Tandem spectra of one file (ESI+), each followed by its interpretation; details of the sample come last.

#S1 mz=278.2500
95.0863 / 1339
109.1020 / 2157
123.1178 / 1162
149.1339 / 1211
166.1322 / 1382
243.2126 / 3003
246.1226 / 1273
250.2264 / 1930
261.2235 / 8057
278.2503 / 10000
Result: Composition C18H32NO+; not identified further. (p = 0.99). Elutes at 3.4 min.
Peak assignments: m/z 95.0863 C7H11+; m/z 109.1020 C8H13+; m/z 123.1178 C9H15+; m/z 149.1339 C11H17+; m/z 243.2126 C18H27+; m/z 261.2235 C18H29O+; m/z 278.2503 C18H32NO+ precursor

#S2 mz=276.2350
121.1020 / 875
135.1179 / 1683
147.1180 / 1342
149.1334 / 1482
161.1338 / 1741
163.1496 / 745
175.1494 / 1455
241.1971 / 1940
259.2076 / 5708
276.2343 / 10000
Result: Composition C18H30NO+; not identified further. (p = 0.98). Elutes at 4.1 min.
Peak assignments: m/z 121.1020 C9H13+; m/z 135.1179 C10H15+; m/z 147.1180 C11H15+; m/z 149.1334 C11H17+; m/z 161.1338 C12H17+; m/z 163.1496 C12H19+; m/z 175.1494 C13H19+; m/z 241.1971 C18H25+; m/z 259.2076 C18H27O+; m/z 276.2343 C18H30NO+ precursor

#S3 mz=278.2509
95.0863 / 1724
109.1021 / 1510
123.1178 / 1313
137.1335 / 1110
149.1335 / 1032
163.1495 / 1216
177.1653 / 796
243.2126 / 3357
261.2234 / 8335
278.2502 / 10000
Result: Composition C18H32NO+; not identified further. (p = 0.98). Elutes at 4.9 min.
Peak assignments: m/z 95.0863 C7H11+; m/z 109.1021 C8H13+; m/z 123.1178 C9H15+; m/z 137.1335 C10H17+; m/z 149.1335 C11H17+; m/z 163.1495 C12H19+; m/z 177.1653 C13H21+; m/z 243.2126 C18H27+; m/z 261.2234 C18H29O+; m/z 278.2502 C18H32NO+ precursor

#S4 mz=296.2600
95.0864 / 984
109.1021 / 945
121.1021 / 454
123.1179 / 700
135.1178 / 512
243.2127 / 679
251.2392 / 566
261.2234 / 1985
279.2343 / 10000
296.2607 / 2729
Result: Composition C18H34NO2+; not identified further. (p = 1.00). Elutes at 5.6 min.
Peak assignments: m/z 95.0864 C7H11+; m/z 109.1021 C8H13+; m/z 121.1021 C9H13+; m/z 123.1179 C9H15+; m/z 135.1178 C10H15+; m/z 243.2127 C18H27+; m/z 251.2392 C17H31O+; m/z 261.2234 C18H29O+; m/z 279.2343 C18H31O2+; m/z 296.2607 C18H34NO2+ precursor

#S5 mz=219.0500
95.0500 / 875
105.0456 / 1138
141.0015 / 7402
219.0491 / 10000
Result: Likely formula C12H10O2S ([M+H]+, ion C12H11O2S+). Class: Benzene and substituted derivatives. (p = 0.98). Elutes at 5.7 min.
Peak assignments: m/z 95.0500 C6H7O+; m/z 141.0015 C6H5O2S+; m/z 219.0491 C12H11O2S+ precursor
Structure candidates for C12H10O2S [M+H]+, most likely first: Diphenylsulfone, O=S(=O)(c1ccccc1)c1ccccc1 0.44; not listed 0.56

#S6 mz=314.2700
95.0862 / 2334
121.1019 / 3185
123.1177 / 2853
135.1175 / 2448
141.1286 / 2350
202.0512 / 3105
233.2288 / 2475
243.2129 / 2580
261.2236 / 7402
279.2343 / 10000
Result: Composition C18H36NO3+; not identified further. (p = 1.00). Elutes at 5.8 min.
Peak assignments: m/z 95.0862 C7H11+; m/z 121.1019 C9H13+; m/z 123.1177 C9H15+; m/z 135.1175 C10H15+; m/z 141.1286 C9H17O+; m/z 233.2288 C17H29+; m/z 243.2129 C18H27+; m/z 261.2236 C18H29O+; m/z 279.2343 C18H31O2+

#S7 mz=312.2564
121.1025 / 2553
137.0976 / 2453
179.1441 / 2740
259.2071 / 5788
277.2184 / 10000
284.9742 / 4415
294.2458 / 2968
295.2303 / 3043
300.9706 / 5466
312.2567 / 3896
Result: Composition C18H34NO3+; not identified further. (p = 0.98). Elutes at 6.0 min.
Peak assignments: m/z 121.1025 C9H13+; m/z 137.0976 C9H13O+; m/z 179.1441 C12H19O+; m/z 259.2071 C18H27O+; m/z 277.2184 C18H29O2+; m/z 294.2458 C18H32NO2+; m/z 312.2567 C18H34NO3+ precursor
Structure candidates for C18H30O3 [M+NH4]+, most likely first: 8-(5-hexylfuran-2-yl)octanoic acid, CCCCCCc1ccc(CCCCCCCC(=O)O)o1 0.17; not listed 0.83

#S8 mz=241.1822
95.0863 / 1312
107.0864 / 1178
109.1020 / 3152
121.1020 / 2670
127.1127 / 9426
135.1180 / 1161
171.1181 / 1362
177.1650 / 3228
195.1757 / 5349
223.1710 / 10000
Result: Composition C14H25O3+; not identified further. (p = 0.99). Elutes at 6.1 min.
Peak assignments: m/z 95.0863 C7H11+; m/z 107.0864 C8H11+; m/z 109.1020 C8H13+; m/z 121.1020 C9H13+; m/z 127.1127 C8H15O+; m/z 135.1180 C10H15+; m/z 171.1181 C13H15+; m/z 177.1650 C13H21+; m/z 195.1757 C13H23O+; m/z 223.1710 C14H23O2+

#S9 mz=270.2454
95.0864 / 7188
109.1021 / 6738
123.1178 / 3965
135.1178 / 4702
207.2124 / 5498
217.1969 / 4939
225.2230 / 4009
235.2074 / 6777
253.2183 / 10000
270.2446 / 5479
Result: Composition C16H32NO2+; not identified further. (p = 0.99). Elutes at 6.2 min.
Peak assignments: m/z 95.0864 C7H11+; m/z 109.1021 C8H13+; m/z 123.1178 C9H15+; m/z 135.1178 C10H15+; m/z 207.2124 C15H27+; m/z 217.1969 C16H25+; m/z 225.2230 C15H29O+; m/z 235.2074 C16H27O+; m/z 253.2183 C16H29O2+; m/z 270.2446 C16H32NO2+ precursor

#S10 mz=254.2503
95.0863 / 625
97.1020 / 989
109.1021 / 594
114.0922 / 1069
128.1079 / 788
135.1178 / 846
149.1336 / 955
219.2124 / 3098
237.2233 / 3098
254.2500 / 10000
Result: Likely formula C16H31NO ([M+H]+, ion C16H32NO+). Class: Fatty Acyls. (p = 0.91). Elutes at 6.3 min.
Peak assignments: m/z 95.0863 C7H11+; m/z 97.1020 C7H13+; m/z 109.1021 C8H13+; m/z 114.0922 C6H12NO+; m/z 128.1079 C7H14NO+; m/z 135.1178 C10H15+; m/z 219.2124 C16H27+; m/z 237.2233 C16H29O+; m/z 254.2500 C16H32NO+ precursor

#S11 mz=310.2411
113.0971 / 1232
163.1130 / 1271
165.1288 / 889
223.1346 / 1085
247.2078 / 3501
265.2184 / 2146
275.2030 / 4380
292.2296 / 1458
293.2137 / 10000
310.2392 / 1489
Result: Composition C18H32NO3+; not identified further. (p = 0.99). Elutes at 6.5 min.
Peak assignments: m/z 113.0971 C7H13O+; m/z 163.1130 C11H15O+; m/z 165.1288 C11H17O+; m/z 223.1346 C13H19O3+; m/z 247.2078 C17H27O+; m/z 265.2184 C17H29O2+; m/z 275.2030 C18H27O2+; m/z 292.2296 C18H30NO2+; m/z 293.2137 C18H29O3+; m/z 310.2392 C18H32NO3+ precursor

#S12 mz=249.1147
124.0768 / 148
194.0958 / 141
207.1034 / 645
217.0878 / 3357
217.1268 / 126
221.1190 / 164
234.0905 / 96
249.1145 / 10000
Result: Tentative composition C14H17O4+. (p = 0.83). Elutes at 6.6 min.
Peak assignments: m/z 207.1034 C12H15O3+; m/z 217.0878 C13H13O3+; m/z 221.1190 C13H17O3+; m/z 249.1145 C14H17O4+ precursor

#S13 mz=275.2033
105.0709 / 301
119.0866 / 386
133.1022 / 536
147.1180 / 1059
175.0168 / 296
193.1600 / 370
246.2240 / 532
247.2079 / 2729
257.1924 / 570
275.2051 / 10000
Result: Composition C18H27O2+; not identified further. (p = 1.00). Elutes at 6.7 min.
Peak assignments: m/z 105.0709 C8H9+; m/z 119.0866 C9H11+; m/z 133.1022 C10H13+; m/z 147.1180 C11H15+; m/z 193.1600 C13H21O+; m/z 247.2079 C17H27O+; m/z 257.1924 C18H25O+; m/z 275.2051 C18H27O2+ precursor

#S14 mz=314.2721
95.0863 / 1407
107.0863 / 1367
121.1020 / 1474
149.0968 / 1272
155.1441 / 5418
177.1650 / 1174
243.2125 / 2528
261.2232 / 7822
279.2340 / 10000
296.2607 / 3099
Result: Composition C18H36NO3+; not identified further. (p = 1.00). Elutes at 6.9 min.
Peak assignments: m/z 95.0863 C7H11+; m/z 107.0863 C8H11+; m/z 121.1020 C9H13+; m/z 149.0968 C10H13O+; m/z 155.1441 C10H19O+; m/z 243.2125 C18H27+; m/z 261.2232 C18H29O+; m/z 279.2340 C18H31O2+; m/z 296.2607 C18H34NO2+

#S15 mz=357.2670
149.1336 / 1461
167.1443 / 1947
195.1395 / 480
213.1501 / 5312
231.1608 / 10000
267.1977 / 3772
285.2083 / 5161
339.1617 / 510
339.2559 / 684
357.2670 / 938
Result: Level 4: C20H36O5 | [M+H]+. Elutes at 7.2 min.
Peak assignments: m/z 149.1336 C11H17+; m/z 167.1443 C11H19O+; m/z 195.1395 C12H19O2+; m/z 213.1501 C12H21O3+; m/z 231.1608 C12H23O4+; m/z 267.1977 C16H27O3+; m/z 285.2083 C16H29O4+; m/z 339.2559 C20H35O4+; m/z 357.2670 C20H37O5+ precursor

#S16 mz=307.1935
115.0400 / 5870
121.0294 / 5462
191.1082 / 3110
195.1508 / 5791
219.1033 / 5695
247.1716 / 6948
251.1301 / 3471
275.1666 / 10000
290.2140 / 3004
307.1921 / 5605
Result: Composition C18H27O4+; not identified further. (p = 0.99). Elutes at 7.5 min.
Peak assignments: m/z 115.0400 C5H7O3+; m/z 121.0294 C7H5O2+; m/z 191.1082 C12H15O2+; m/z 219.1033 C13H15O3+; m/z 247.1716 C16H23O2+; m/z 251.1301 C14H19O4+; m/z 275.1666 C17H23O3+; m/z 307.1921 C18H27O4+ precursor

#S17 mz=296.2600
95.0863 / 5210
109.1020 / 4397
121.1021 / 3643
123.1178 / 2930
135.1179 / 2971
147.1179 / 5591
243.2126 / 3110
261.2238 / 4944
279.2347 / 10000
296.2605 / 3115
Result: Composition C18H34NO2+; not identified further. (p = 1.00). Elutes at 7.9 min.
Peak assignments: m/z 95.0863 C7H11+; m/z 109.1020 C8H13+; m/z 121.1021 C9H13+; m/z 123.1178 C9H15+; m/z 135.1179 C10H15+; m/z 147.1179 C11H15+; m/z 243.2126 C18H27+; m/z 261.2238 C18H29O+; m/z 279.2347 C18H31O2+; m/z 296.2605 C18H34NO2+ precursor

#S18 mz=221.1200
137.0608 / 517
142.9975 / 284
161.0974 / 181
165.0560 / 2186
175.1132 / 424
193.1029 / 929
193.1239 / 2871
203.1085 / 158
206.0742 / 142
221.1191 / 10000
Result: Likely formula C13H16O3 ([M+H]+, ion C13H17O3+). (p = 0.92). Elutes at 8.0 min.
Peak assignments: m/z 137.0608 C8H9O2+; m/z 161.0974 C11H13O+; m/z 165.0560 C9H9O3+; m/z 175.1132 C12H15O+; m/z 193.1239 C12H17O2+; m/z 203.1085 C13H15O2+; m/z 221.1191 C13H17O3+ precursor
Structure candidates for C13H16O3 [M+H]+, most likely first: 8-methoxy-2,2-dimethyl-3,4-dihydrochromene-6-carbaldehyde, COc1cc(C=O)cc2c1OC(C)(C)CC2 0.10; 7-methoxy-2,2-dimethyl-3,4-dihydrochromene-6-carbaldehyde, COc1cc2c(cc1C=O)CCC(C)(C)O2 0.04; 2-hydroxy-4-methoxy-5-(2-methylbut-3-en-2-yl)benzaldehyde, C=CC(C)(C)c1cc(C=O)c(O)cc1OC 0.03; not listed 0.83

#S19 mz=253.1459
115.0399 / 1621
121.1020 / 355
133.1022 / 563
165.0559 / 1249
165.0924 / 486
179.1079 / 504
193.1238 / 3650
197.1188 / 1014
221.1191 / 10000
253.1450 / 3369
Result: Likely formula C14H20O4 ([M+H]+, ion C14H21O4+). (p = 0.94). Elutes at 8.1 min.
Peak assignments: m/z 115.0399 C5H7O3+; m/z 133.1022 C10H13+; m/z 165.0559 C9H9O3+; m/z 165.0924 C10H13O2+; m/z 179.1079 C11H15O2+; m/z 193.1238 C12H17O2+; m/z 197.1188 C11H17O3+; m/z 221.1191 C13H17O3+; m/z 253.1450 C14H21O4+ precursor
Structure candidates for C14H20O4 [M+H]+, most likely first: COC(=O)CCC(=O)C1=C(C)C(=O)CCC1(C)C (in silico) 0.09; COC(=O)C1(C)CC2C(=O)CC1(C)C(=O)C2(C)C 0.07; not listed 0.84

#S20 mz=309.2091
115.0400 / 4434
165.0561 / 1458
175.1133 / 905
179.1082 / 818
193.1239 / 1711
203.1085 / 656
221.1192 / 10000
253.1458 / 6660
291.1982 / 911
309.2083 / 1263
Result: Composition C18H29O4+; not identified further. (p = 0.99). Elutes at 9.2 min.
Peak assignments: m/z 115.0400 C5H7O3+; m/z 165.0561 C9H9O3+; m/z 175.1133 C12H15O+; m/z 179.1082 C11H15O2+; m/z 193.1239 C12H17O2+; m/z 221.1192 C13H17O3+; m/z 253.1458 C14H21O4+; m/z 291.1982 C18H27O3+; m/z 309.2083 C18H29O4+ precursor

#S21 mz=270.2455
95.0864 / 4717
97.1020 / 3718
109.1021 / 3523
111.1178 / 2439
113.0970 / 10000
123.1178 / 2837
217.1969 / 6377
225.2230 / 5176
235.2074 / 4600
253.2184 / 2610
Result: Composition C16H32NO2+; not identified further. (p = 0.99). Elutes at 9.5 min.
Peak assignments: m/z 95.0864 C7H11+; m/z 97.1020 C7H13+; m/z 109.1021 C8H13+; m/z 111.1178 C8H15+; m/z 113.0970 C7H13O+; m/z 123.1178 C9H15+; m/z 217.1969 C16H25+; m/z 225.2230 C15H29O+; m/z 235.2074 C16H27O+; m/z 253.2184 C16H29O2+

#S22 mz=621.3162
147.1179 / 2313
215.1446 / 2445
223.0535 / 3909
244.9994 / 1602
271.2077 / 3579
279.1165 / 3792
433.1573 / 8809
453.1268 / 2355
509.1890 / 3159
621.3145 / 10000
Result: Likely formula C33H50O7P2 ([M+H]+, ion C33H51O7P2+). Class: Benzene and substituted derivatives. (p = 0.95). Elutes at 9.6 min.
Peak assignments: m/z 147.1179 C11H15+; m/z 215.1446 C15H19O+; m/z 223.0535 C11H12O3P+; m/z 244.9994 C5H11O7P2+; m/z 271.2077 C19H27O+; m/z 279.1165 C15H20O3P+; m/z 433.1573 C19H31O7P2+; m/z 453.1268 C21H27O7P2+; m/z 509.1890 C25H35O7P2+; m/z 621.3145 C33H51O7P2+ precursor
Structure candidates for C33H50O7P2 [M+H]+, most likely first: CC(C)(C)c1ccc(OP2OCC3(CO2)COP(=O)(Oc2ccc(C(C)(C)C)cc2C(C)(C)C)OC3)c(C(C)(C)C)c1 0.30; CC(C)(C)c1ccc(OP2(=O)OCC3(CO2)COP(=O)(c2ccc(C(C)(C)C)cc2C(C)(C)C)OC3)c(C(C)(C)C)c1 (in silico) 0.04; not listed 0.66

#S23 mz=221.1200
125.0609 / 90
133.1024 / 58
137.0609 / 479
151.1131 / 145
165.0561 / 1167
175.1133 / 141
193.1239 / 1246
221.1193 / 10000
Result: Likely formula C13H16O3 ([M+H]+, ion C13H17O3+). (p = 0.95). Elutes at 9.8 min.
Peak assignments: m/z 125.0609 C7H9O2+; m/z 133.1024 C10H13+; m/z 137.0609 C8H9O2+; m/z 151.1131 C10H15O+; m/z 165.0561 C9H9O3+; m/z 175.1133 C12H15O+; m/z 193.1239 C12H17O2+; m/z 221.1193 C13H17O3+ precursor
Structure candidates for C13H16O3 [M+H]+, most likely first: 8-methoxy-2,2-dimethyl-3,4-dihydrochromene-6-carbaldehyde, COc1cc(C=O)cc2c1OC(C)(C)CC2 0.11; 7-methoxy-2,2-dimethyl-3,4-dihydrochromene-6-carbaldehyde, COc1cc2c(cc1C=O)CCC(C)(C)O2 0.04; 2-hydroxy-4-methoxy-5-(2-methylbut-3-en-2-yl)benzaldehyde, C=CC(C)(C)c1cc(C=O)c(O)cc1OC 0.03; not listed 0.82

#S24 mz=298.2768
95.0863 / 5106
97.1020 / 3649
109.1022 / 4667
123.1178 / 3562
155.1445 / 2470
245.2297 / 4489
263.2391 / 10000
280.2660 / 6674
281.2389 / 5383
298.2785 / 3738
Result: Composition C18H36NO2+; not identified further. (p = 1.00). Elutes at 9.8 min.
Peak assignments: m/z 95.0863 C7H11+; m/z 97.1020 C7H13+; m/z 109.1022 C8H13+; m/z 123.1178 C9H15+; m/z 155.1445 C10H19O+; m/z 263.2391 C18H31O+; m/z 280.2660 C18H34NO+; m/z 298.2785 C18H36NO2+ precursor

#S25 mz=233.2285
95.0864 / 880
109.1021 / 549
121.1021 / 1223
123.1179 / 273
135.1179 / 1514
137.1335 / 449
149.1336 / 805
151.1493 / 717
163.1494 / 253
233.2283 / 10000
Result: Composition C17H29+; not identified further. (p = 1.00). Elutes at 10.0 min.
Peak assignments: m/z 95.0864 C7H11+; m/z 109.1021 C8H13+; m/z 121.1021 C9H13+; m/z 123.1179 C9H15+; m/z 135.1179 C10H15+; m/z 137.1335 C10H17+; m/z 149.1336 C11H17+; m/z 151.1493 C11H19+; m/z 163.1494 C12H19+; m/z 233.2283 C17H29+ precursor

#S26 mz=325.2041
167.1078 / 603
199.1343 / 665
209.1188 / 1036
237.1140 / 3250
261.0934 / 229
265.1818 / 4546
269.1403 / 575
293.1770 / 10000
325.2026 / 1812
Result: Composition C18H29O5+; not identified further. (p = 1.00). Elutes at 10.3 min.
Peak assignments: m/z 167.1078 C10H15O2+; m/z 199.1343 C11H19O3+; m/z 209.1188 C12H17O3+; m/z 237.1140 C13H17O4+; m/z 265.1818 C16H25O3+; m/z 269.1403 C14H21O5+; m/z 293.1770 C17H25O4+; m/z 325.2026 C18H29O5+ precursor

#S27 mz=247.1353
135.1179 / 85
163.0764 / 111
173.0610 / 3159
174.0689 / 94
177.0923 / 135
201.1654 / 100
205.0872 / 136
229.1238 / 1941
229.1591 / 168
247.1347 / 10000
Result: Likely formula C15H18O3 ([M+H]+, ion C15H19O3+). (p = 0.71). Elutes at 10.7 min.
Peak assignments: m/z 173.0610 C11H9O2+; m/z 177.0923 C11H13O2+; m/z 205.0872 C12H13O3+; m/z 229.1238 C15H17O2+; m/z 247.1347 C15H19O3+ precursor

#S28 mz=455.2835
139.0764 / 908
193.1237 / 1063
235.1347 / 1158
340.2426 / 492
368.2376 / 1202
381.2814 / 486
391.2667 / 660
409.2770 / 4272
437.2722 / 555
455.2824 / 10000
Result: Tentative composition C28H39O5+. (p = 0.87). Elutes at 11.4 min.
Peak assignments: m/z 139.0764 C8H11O2+; m/z 193.1237 C12H17O2+; m/z 235.1347 C14H19O3+; m/z 340.2426 C23H32O2+•; m/z 368.2376 C24H32O3+•; m/z 381.2814 C26H37O2+; m/z 391.2667 C27H35O2+; m/z 409.2770 C27H37O3+; m/z 437.2722 C28H37O4+; m/z 455.2824 C28H39O5+ precursor

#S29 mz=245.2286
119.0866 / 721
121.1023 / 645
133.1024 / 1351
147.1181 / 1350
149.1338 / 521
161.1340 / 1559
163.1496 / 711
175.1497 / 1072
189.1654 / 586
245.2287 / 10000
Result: Composition C18H29+; not identified further. (p = 1.00). Elutes at 11.5 min.
Peak assignments: m/z 119.0866 C9H11+; m/z 121.1023 C9H13+; m/z 133.1024 C10H13+; m/z 147.1181 C11H15+; m/z 149.1338 C11H17+; m/z 161.1340 C12H17+; m/z 163.1496 C12H19+; m/z 175.1497 C13H19+; m/z 189.1654 C14H21+; m/z 245.2287 C18H29+ precursor

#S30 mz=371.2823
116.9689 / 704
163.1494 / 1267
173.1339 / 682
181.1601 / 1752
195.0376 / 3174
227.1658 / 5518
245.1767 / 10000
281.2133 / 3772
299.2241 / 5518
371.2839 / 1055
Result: Level 4: C21H38O5 | [M+H]+. Elutes at 11.6 min.
Peak assignments: m/z 163.1494 C12H19+; m/z 173.1339 C13H17+; m/z 181.1601 C12H21O+; m/z 227.1658 C13H23O3+; m/z 245.1767 C13H25O4+; m/z 281.2133 C17H29O3+; m/z 299.2241 C17H31O4+; m/z 371.2839 C21H39O5+ precursor

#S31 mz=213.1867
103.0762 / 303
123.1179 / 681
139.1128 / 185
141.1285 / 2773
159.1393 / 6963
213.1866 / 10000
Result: Composition C13H25O2+; not identified further. Class: Fatty Acyls. (p = 0.97). Elutes at 11.8 min.
Peak assignments: m/z 103.0762 C5H11O2+; m/z 123.1179 C9H15+; m/z 141.1285 C9H17O+; m/z 159.1393 C9H19O2+; m/z 213.1866 C13H25O2+ precursor

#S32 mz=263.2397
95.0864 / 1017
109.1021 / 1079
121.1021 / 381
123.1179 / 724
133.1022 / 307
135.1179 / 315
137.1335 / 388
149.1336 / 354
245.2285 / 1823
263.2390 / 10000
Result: Composition C18H31O+; not identified further. Class: Fatty Acyls. (p = 1.00). Elutes at 13.0 min.
Peak assignments: m/z 95.0864 C7H11+; m/z 109.1021 C8H13+; m/z 121.1021 C9H13+; m/z 123.1179 C9H15+; m/z 133.1022 C10H13+; m/z 135.1179 C10H15+; m/z 137.1335 C10H17+; m/z 149.1336 C11H17+; m/z 245.2285 C18H29+; m/z 263.2390 C18H31O+ precursor

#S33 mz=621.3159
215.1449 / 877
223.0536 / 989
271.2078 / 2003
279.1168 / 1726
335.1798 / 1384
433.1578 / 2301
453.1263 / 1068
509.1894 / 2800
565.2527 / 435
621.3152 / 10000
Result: Likely formula C33H50O7P2 ([M+H]+, ion C33H51O7P2+). Class: Benzene and substituted derivatives. (p = 0.96). Elutes at 13.8 min.
Peak assignments: m/z 215.1449 C15H19O+; m/z 223.0536 C11H12O3P+; m/z 271.2078 C19H27O+; m/z 279.1168 C15H20O3P+; m/z 335.1798 C19H28O3P+; m/z 433.1578 C19H31O7P2+; m/z 453.1263 C21H27O7P2+; m/z 509.1894 C25H35O7P2+; m/z 565.2527 C29H43O7P2+; m/z 621.3152 C33H51O7P2+ precursor
Structure candidates for C33H50O7P2 [M+H]+, most likely first: CC(C)(C)c1ccc(OP2OCC3(CO2)COP(=O)(Oc2ccc(C(C)(C)C)cc2C(C)(C)C)OC3)c(C(C)(C)C)c1 0.30; CC(C)(C)c1ccc(OP2(=O)OCC3(CO2)COP(=O)(c2ccc(C(C)(C)C)cc2C(C)(C)C)OC3)c(C(C)(C)C)c1 (in silico) 0.04; not listed 0.66

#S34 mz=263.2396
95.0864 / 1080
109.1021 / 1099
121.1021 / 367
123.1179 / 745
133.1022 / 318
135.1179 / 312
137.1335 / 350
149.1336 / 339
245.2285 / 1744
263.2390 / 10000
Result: Composition C18H31O+; not identified further. Class: Fatty Acyls. (p = 1.00). Elutes at 14.0 min.
Peak assignments: m/z 95.0864 C7H11+; m/z 109.1021 C8H13+; m/z 121.1021 C9H13+; m/z 123.1179 C9H15+; m/z 133.1022 C10H13+; m/z 135.1179 C10H15+; m/z 137.1335 C10H17+; m/z 149.1336 C11H17+; m/z 245.2285 C18H29+; m/z 263.2390 C18H31O+ precursor

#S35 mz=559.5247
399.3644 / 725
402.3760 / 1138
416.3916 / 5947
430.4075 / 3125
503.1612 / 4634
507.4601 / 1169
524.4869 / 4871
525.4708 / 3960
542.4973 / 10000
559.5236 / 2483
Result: Tentative composition C36H67N2O2+. (p = 0.81). Elutes at 14.0 min.
Peak assignments: m/z 399.3644 C28H47O+; m/z 402.3760 C27H48NO+; m/z 416.3916 C28H50NO+; m/z 430.4075 C29H52NO+; m/z 524.4869 C36H62NO+; m/z 542.4973 C36H64NO2+; m/z 559.5236 C36H67N2O2+ precursor

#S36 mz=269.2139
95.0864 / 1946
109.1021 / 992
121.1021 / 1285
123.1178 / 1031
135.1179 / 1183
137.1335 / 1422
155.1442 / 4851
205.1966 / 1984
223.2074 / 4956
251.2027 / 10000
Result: Composition C16H29O3+; not identified further. (p = 0.95). Elutes at 14.6 min.
Peak assignments: m/z 95.0864 C7H11+; m/z 109.1021 C8H13+; m/z 121.1021 C9H13+; m/z 123.1178 C9H15+; m/z 135.1179 C10H15+; m/z 137.1335 C10H17+; m/z 155.1442 C10H19O+; m/z 205.1966 C15H25+; m/z 223.2074 C15H27O+; m/z 251.2027 C16H27O2+

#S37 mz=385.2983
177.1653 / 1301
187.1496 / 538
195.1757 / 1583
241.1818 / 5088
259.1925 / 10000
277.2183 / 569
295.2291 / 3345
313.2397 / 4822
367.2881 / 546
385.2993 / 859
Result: Tentative composition C22H41O5+. (p = 0.64). Elutes at 15.0 min.
Peak assignments: m/z 177.1653 C13H21+; m/z 187.1496 C14H19+; m/z 195.1757 C13H23O+; m/z 241.1818 C14H25O3+; m/z 259.1925 C14H27O4+; m/z 295.2291 C18H31O3+; m/z 313.2397 C18H33O4+; m/z 367.2881 C22H39O4+; m/z 385.2993 C22H41O5+ precursor
Structure candidates for C22H40O5 [M+H]+, most likely first: O=C1CCCCCCCCCCCCC(=O)OCCCCOCCCCO1 (in silico) 0.13; not listed 0.87

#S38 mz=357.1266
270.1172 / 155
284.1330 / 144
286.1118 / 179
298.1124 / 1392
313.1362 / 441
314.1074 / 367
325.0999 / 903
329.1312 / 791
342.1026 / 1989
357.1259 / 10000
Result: Likely formula C22H16N2O3 ([M+H]+, ion C22H17N2O3+). Class: Indoles and derivatives. (p = 0.94). Elutes at 15.0 min.
Peak assignments: m/z 298.1124 C20H14N2O+•; m/z 313.1362 C21H17N2O+; m/z 314.1074 C20H14N2O2+•; m/z 325.0999 C21H13N2O2+; m/z 329.1312 C21H17N2O2+; m/z 342.1026 C21H14N2O3+•; m/z 357.1259 C22H17N2O3+ precursor
Structure candidates for C22H16N2O3 [M+H]+, most likely first: 3,4-bis(1-methylindol-3-yl)furan-2,5-dione, Cn1cc(C2=C(c3cn(C)c4ccccc34)C(=O)OC2=O)c2ccccc21 0.41; 3,4-bis(2-methyl-1H-indol-3-yl)furan-2,5-dione, Cc1[nH]c2ccccc2c1C1=C(c2c(C)[nH]c3ccccc23)C(=O)OC1=O 0.13; 3,4-bis(6-methyl-1H-indol-3-yl)furan-2,5-dione, Cc1ccc2c(C3=C(c4c[nH]c5cc(C)ccc45)C(=O)OC3=O)c[nH]c2c1 0.12; COC(=O)c1cc2c([nH]c3ccccc32)c(=O)c2c3ccccc3n(C)c12 (in silico) 0.03; not listed 0.31

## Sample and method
Sample origin: Mus musculus
MS platform: LTQ Orbitrap Velos
Study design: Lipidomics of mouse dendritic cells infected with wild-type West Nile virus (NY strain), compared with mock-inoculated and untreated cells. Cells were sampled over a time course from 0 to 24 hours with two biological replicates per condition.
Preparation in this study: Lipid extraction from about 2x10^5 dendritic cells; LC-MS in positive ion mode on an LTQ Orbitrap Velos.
Sample metadata: method: lipidomics, positive mode, LTQ Orbitrap Velos; time: 12 h; material: dendritic cells; treatment: mock inoculum
Data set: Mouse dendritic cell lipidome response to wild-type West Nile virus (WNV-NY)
Keywords: omics, proteomics, West Nile virus
Accession: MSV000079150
